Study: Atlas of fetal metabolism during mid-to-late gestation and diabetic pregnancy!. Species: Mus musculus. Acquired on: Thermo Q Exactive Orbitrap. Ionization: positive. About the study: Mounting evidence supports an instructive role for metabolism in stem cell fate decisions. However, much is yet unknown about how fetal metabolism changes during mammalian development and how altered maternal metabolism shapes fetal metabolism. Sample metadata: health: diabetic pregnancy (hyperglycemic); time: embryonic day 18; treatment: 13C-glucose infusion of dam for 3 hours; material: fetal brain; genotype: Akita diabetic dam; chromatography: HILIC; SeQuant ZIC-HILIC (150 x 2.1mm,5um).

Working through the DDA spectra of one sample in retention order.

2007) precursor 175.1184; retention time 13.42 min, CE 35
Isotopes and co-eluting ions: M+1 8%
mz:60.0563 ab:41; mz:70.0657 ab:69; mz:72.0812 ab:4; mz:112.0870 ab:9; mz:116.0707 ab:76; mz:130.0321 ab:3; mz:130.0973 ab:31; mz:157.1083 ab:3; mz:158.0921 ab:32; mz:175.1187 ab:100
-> Level 2: Arginine | C6H14N4O2 | [M+H]+ | N=C(N)NCCCC(N)C(=O)O. Class: Organic acids and derivatives > Carboxylic acids and derivatives.
Annotated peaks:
- 175.1187: C6H15N4O2+ precursor
- 158.0921: C6H12N3O2+
- 157.1083: C6H13N4O+
- 130.0973: C5H12N3O+
- 116.0707: C5H10NO2+ (*CCCC(N)C(=O)O)
- 112.0870: C5H10N3+
- 72.0812: C4H10N+
- 70.0657: C4H8N+

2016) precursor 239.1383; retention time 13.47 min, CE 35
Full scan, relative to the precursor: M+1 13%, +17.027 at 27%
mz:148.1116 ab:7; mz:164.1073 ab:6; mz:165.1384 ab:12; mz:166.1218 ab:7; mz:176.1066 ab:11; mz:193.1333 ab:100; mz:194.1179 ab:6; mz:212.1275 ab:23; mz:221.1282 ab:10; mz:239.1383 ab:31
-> Composition C12H19N2O3+; not identified further. Likely class: Carboxylic acids and derivatives. Estimated probability 0.98.
Structure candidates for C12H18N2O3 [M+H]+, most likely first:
- O=C(O)C1C2CNCC(C2)C2CCCC(=O)N21 (0.04)
- 2-amino-6-(2-formyl-5-methylpyrrol-1-yl)hexanoic acid, Cc1ccc(C=O)n1CCCCC(N)C(=O)O (in silico) (0.04)
- O=C(O)C1CC2(CN1)CC1(CCCC1)NC2=O (0.03)
- something else (0.89)
Annotated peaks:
- 239.1383: C12H19N2O3+ precursor
- 221.1282: C12H17N2O2+
- 212.1275: C11H18NO3+
- 194.1179: C11H16NO2+
- 193.1333: C11H17N2O+
- 176.1066: C11H14NO+
- 166.1218: C10H16NO+
- 165.1384: C10H17N2+
- 164.1073: C10H14NO+
- 148.1116: C10H14N+

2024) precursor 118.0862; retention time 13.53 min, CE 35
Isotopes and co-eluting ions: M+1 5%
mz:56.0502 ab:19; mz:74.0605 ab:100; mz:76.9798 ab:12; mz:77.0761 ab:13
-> Composition C5H12NO2+; not identified further. Estimated probability 0.93.
Annotated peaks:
- 74.0605: C3H8NO+
- 56.0502: C3H6N+

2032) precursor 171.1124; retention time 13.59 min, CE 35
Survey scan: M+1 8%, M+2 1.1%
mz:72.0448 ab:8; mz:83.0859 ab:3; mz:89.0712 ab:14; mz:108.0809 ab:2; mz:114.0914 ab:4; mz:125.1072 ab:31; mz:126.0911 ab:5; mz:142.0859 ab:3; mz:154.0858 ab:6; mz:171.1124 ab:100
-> Composition C8H15N2O2+; not identified further. Estimated probability 0.99.
Structure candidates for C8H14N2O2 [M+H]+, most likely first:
- 1,5-diazecane-2,6-dione, O=C1CCCCNC(=O)CCN1 (0.10)
- something else (0.90)
Annotated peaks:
- 171.1124: C8H15N2O2+ precursor
- 154.0858: C8H12NO2+
- 142.0859: C7H12NO2+
- 126.0911: C7H12NO+
- 125.1072: C7H13N2+
- 114.0914: C6H12NO+
- 108.0809: C7H10N+
- 89.0712: C3H9N2O+
- 83.0859: C6H11+
- 72.0448: C3H6NO+

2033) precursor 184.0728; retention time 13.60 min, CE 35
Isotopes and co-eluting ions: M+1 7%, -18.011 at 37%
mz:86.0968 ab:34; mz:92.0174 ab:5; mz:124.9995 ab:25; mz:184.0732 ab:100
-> Composition C5H15NO4P+; not identified further. Likely class: Organic phosphoric acids and derivatives. Estimated probability 0.92.
Annotated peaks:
- 184.0732: C5H15NO4P+ precursor
- 124.9995: C2H6O4P+
- 86.0968: C5H12N+

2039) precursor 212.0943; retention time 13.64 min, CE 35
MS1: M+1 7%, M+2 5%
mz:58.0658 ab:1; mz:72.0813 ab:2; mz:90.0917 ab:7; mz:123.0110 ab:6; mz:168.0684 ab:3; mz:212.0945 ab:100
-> Composition C7H18NO4S+; not identified further. Likely class: Organic sulfonic acids and derivatives. Estimated probability 1.00.
Annotated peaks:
- 212.0945: C7H18NO4S+ precursor
- 168.0684: C5H14NO3S+
- 123.0110: C3H7O3S+
- 90.0917: C4H12NO+
- 72.0813: C4H10N+
- 58.0658: C3H8N+

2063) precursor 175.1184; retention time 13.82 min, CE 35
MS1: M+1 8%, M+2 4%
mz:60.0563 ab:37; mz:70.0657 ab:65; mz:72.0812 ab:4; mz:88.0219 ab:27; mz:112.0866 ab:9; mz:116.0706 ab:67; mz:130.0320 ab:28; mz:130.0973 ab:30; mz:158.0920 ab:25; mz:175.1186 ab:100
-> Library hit: Arginine; C6H14N4O2; [M+H]+; N=C(N)NCCCC(N)C(=O)O. No standard was run, so an isomer is possible. Compound class: Organic acids and derivatives / Carboxylic acids and derivatives.
Annotated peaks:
- 175.1186: C6H15N4O2+ precursor
- 158.0920: C6H12N3O2+
- 130.0973: C5H12N3O+
- 116.0706: C5H10NO2+ (*CCCC(N)C(=O)O)
- 112.0866: C5H10N3+
- 72.0812: C4H10N+
- 70.0657: C4H8N+

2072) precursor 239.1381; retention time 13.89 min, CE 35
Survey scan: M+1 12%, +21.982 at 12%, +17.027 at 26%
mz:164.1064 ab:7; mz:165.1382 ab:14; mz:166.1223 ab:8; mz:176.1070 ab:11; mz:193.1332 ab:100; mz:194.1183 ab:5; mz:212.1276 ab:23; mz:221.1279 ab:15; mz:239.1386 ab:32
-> Composition C12H19N2O3+; not identified further. Likely class: Carboxylic acids and derivatives. Estimated probability 0.98.
Structure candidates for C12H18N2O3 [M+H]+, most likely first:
- O=C(O)C1C2CNCC(C2)C2CCCC(=O)N21 (0.04)
- 2-amino-6-(2-formyl-5-methylpyrrol-1-yl)hexanoic acid, Cc1ccc(C=O)n1CCCCC(N)C(=O)O (in silico) (0.04)
- O=C(O)C1CC2(CN1)CC1(CCCC1)NC2=O (0.03)
- something else (0.89)
Annotated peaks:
- 239.1386: C12H19N2O3+ precursor
- 221.1279: C12H17N2O2+
- 212.1276: C11H18NO3+
- 194.1183: C11H16NO2+
- 193.1332: C11H17N2O+
- 176.1070: C11H14NO+
- 166.1223: C10H16NO+
- 165.1382: C10H17N2+
- 164.1064: C10H14NO+

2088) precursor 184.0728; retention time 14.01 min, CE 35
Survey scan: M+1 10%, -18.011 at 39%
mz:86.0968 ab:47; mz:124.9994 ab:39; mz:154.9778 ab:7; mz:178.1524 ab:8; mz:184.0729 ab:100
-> Composition C5H15NO4P+; not identified further. Likely class: Organic phosphoric acids and derivatives. Estimated probability 0.92.
Annotated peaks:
- 184.0729: C5H15NO4P+ precursor
- 124.9994: C2H6O4P+
- 86.0968: C5H12N+

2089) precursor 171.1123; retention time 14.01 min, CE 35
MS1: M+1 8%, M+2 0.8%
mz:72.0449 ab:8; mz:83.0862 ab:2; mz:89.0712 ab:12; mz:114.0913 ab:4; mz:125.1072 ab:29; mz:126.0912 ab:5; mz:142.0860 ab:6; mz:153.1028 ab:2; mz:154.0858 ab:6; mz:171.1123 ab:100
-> Composition C8H15N2O2+; not identified further. Estimated probability 0.99.
Structure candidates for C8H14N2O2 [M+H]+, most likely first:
- 1,5-diazecane-2,6-dione, O=C1CCCCNC(=O)CCN1 (0.10)
- something else (0.90)
Annotated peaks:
- 171.1123: C8H15N2O2+ precursor
- 154.0858: C8H12NO2+
- 153.1028: C8H13N2O+
- 142.0860: C7H12NO2+
- 126.0912: C7H12NO+
- 125.1072: C7H13N2+
- 114.0913: C6H12NO+
- 89.0712: C3H9N2O+
- 83.0862: C6H11+
- 72.0449: C3H6NO+

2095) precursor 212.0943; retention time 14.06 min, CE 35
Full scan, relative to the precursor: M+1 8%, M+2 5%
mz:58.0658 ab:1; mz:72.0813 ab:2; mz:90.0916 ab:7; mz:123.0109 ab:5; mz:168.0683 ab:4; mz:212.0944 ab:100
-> Composition C7H18NO4S+; not identified further. Likely class: Organic sulfonic acids and derivatives. Estimated probability 1.00.
Annotated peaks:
- 212.0944: C7H18NO4S+ precursor
- 168.0683: C5H14NO3S+
- 123.0109: C3H7O3S+
- 90.0916: C4H12NO+
- 72.0813: C4H10N+
- 58.0658: C3H8N+

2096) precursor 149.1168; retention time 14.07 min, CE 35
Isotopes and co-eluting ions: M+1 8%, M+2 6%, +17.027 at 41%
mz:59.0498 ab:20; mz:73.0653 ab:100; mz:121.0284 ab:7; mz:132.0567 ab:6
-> Likely formula C7H16O3 ([M+H]+, ion C7H17O3+). Likely class: Organooxygen compounds. Estimated probability 0.98.
Structure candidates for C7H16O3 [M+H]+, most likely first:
- 1-(1-methoxypropan-2-yloxy)propan-2-ol, COCC(C)OCC(C)O (0.21)
- 2-(2-methoxypropoxy)propan-1-ol, COC(C)COC(C)CO (0.03)
- something else (0.76)
Annotated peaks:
- 73.0653: C4H9O+
- 59.0498: C3H7O+
